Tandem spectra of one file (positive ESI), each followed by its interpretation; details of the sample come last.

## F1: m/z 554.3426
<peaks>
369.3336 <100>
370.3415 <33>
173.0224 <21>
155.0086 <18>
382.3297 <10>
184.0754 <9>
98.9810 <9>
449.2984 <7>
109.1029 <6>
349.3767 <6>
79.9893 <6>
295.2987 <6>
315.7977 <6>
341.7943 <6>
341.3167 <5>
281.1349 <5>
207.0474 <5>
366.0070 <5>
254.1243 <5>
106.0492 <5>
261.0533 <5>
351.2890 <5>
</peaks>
The ion is C26H53NO9P+. Class: Glycerophospholipids. Elutes at 453 s.
Assigned peaks: 106.0492 = C3H8NO3+; 155.0086 = C3H8O5P+; 184.0754 = C12H10NO+; 295.2987 = C20H39O+; 341.3167 = C25H41+; 351.2890 = C22H39O3+; 369.3336 = C23H45O3+; 382.3297 = C23H44NO3+; 449.2984 = C23H46O6P+

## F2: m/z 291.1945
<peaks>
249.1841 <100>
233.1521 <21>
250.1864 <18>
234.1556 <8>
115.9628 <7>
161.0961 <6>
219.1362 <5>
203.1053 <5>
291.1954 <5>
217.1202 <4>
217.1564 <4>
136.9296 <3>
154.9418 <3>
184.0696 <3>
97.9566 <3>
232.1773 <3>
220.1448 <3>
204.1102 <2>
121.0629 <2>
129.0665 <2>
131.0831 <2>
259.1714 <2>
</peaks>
The ion is C18H27O3+. Elutes at 343 s.
Ranked candidates: COC(=O)CC(O)c1cc(C(C)(C)C)c(O)c(C(C)(C)C)c1 as [M+H-H2O]+ 0.08; 1-(3,5-ditert-butyl-4-hydroxyphenyl)butane-1,3-dione, CC(=O)CC(=O)c1cc(C(C)(C)C)c(O)c(C(C)(C)C)c1 as [M+H]+ 0.05; none of these 0.87
Assigned peaks: 161.0961 = C11H13O+; 203.1053 = C13H15O2+; 217.1202 = C14H17O2+; 219.1362 = C14H19O2+; 233.1521 = C15H21O2+; 249.1841 = C16H25O2+; 291.1954 = C18H27O3+ (precursor)

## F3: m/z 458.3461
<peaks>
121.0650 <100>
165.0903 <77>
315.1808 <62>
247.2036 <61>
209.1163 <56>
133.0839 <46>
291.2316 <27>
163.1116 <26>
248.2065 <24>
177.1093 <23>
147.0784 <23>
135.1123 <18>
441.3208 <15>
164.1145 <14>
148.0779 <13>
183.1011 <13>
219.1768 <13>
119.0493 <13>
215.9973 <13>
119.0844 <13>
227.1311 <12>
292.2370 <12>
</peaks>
The ion is C25H48NO6+. Elutes at 414 s.
Assigned peaks: 119.0493 = C8H7O+; 119.0844 = C9H11+; 121.0650 = C8H9O+; 163.1116 = C11H15O+; 165.0903 = C10H13O2+; 183.1011 = C10H15O3+; 209.1163 = C12H17O3+; 247.2036 = C17H27O+; 315.1808 = C16H27O6+; 441.3208 = C25H45O6+

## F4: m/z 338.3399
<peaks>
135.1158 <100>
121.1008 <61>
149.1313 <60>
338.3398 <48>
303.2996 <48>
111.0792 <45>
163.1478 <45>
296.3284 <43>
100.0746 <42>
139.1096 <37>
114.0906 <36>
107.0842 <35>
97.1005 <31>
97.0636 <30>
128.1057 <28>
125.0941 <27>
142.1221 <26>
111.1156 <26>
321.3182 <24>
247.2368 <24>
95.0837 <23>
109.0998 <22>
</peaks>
The ion is C22H44NO+. Elutes at 631 s.
Assigned peaks: 97.0636 = C6H9O+; 97.1005 = C7H13+; 100.0746 = C5H10NO+; 107.0842 = C8H11+; 109.0998 = C8H13+; 111.0792 = C7H11O+; 111.1156 = C8H15+; 114.0906 = C6H12NO+; 121.1008 = C9H13+; 128.1057 = C7H14NO+; 135.1158 = C10H15+; 142.1221 = C8H16NO+; 149.1313 = C11H17+; 163.1478 = C12H19+; 296.3284 = C20H42N+; 338.3398 = C22H44NO+ (precursor)

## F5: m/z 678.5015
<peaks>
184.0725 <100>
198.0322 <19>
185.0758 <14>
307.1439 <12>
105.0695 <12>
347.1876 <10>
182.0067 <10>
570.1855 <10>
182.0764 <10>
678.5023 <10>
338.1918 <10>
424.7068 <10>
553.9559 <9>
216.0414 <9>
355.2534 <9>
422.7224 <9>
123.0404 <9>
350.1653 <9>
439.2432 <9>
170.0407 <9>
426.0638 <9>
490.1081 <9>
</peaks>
Fragments are those of a phosphatidylcholine. Mass fits PC 28:0, C36H72NO8P, as [M+H]+. Only the total of carbons and double bonds is known. Elutes at 651 s.
Assigned peaks: 105.0695 = C8H9+; 182.0067 = C7H4NO5+; 184.0725 = C5H15NO4P+; 216.0414 = C8H11NO4P+; 307.1439 = C17H24O3P+; 439.2432 = C20H40O8P+; 678.5023 = C36H73NO8P+ (precursor)

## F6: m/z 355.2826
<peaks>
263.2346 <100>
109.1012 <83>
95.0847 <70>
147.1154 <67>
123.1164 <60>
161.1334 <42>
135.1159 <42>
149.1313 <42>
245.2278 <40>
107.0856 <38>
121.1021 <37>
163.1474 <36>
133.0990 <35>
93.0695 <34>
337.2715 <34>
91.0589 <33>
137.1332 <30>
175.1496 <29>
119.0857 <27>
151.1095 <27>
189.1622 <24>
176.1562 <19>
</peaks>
Likely formula C21H38O4 ([M+H]+, ion C21H39O4+). Elutes at 456 s.
Assigned peaks: 93.0695 = C7H9+; 95.0847 = C7H11+; 107.0856 = C8H11+; 109.1012 = C8H13+; 119.0857 = C9H11+; 121.1021 = C9H13+; 123.1164 = C9H15+; 135.1159 = C10H15+; 137.1332 = C10H17+; 147.1154 = C11H15+; 149.1313 = C11H17+; 161.1334 = C12H17+; 163.1474 = C12H19+; 189.1622 = C14H21+; 263.2346 = C18H31O+; 337.2715 = C21H37O3+

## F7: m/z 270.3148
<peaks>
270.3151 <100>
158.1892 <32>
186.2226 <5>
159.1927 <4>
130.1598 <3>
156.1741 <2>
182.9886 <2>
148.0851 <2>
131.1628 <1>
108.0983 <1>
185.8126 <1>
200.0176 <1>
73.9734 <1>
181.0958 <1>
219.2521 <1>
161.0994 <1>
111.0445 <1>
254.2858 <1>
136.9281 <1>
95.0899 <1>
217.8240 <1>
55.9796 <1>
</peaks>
The ion is C18H40N+. Possibly formed in the source. Elutes at 338 s.
Assigned peaks: 130.1598 = C8H20N+; 156.1741 = C10H22N+; 158.1892 = C10H24N+; 186.2226 = C12H28N+; 270.3151 = C18H40N+ (precursor)

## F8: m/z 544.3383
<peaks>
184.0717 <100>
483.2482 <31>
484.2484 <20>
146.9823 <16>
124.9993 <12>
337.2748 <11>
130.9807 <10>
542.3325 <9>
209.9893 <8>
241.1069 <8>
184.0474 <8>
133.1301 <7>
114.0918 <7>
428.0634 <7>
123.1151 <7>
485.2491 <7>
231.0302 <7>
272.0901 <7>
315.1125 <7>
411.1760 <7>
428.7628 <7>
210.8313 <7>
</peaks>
The ion is C28H51NO7P+. Elutes at 337 s.
Assigned peaks: 114.0918 = C6H12NO+; 123.1151 = C9H15+; 124.9993 = C2H6O4P+; 146.9823 = C4H4O4P+; 184.0717 = C5H15NO4P+; 337.2748 = C21H37O3+

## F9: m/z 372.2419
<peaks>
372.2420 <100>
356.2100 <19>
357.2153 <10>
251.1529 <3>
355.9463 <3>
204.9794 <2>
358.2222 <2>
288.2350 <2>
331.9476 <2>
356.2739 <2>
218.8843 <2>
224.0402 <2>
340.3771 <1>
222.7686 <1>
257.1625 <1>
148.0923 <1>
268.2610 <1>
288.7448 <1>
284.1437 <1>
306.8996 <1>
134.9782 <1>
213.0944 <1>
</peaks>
The ion is C25H30N3+. Elutes at 299 s.
Assigned peaks: 251.1529 = C17H19N2+; 284.1437 = C21H18N+; 356.2100 = C24H26N3+; 372.2420 = C25H30N3+ (precursor)

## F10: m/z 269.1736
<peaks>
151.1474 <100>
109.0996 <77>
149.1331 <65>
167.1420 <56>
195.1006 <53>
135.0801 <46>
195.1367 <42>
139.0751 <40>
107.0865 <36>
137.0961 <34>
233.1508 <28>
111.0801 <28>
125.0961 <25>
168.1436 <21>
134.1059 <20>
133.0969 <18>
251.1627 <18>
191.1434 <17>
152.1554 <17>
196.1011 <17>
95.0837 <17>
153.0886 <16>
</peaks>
The ion is C15H25O4+. Elutes at 303 s.
Assigned peaks: 107.0865 = C8H11+; 109.0996 = C8H13+; 111.0801 = C7H11O+; 125.0961 = C8H13O+; 135.0801 = C9H11O+; 137.0961 = C9H13O+; 139.0751 = C8H11O2+; 149.1331 = C11H17+; 151.1474 = C11H19+; 167.1420 = C11H19O+; 191.1434 = C13H19O+; 195.1006 = C11H15O3+; 195.1367 = C12H19O2+; 251.1627 = C15H23O3+

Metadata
Organism or sample type: Homo sapiens
Acquired on: maXis
Method: organic extract, maXis
Material: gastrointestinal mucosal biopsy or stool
Project: Human dataset
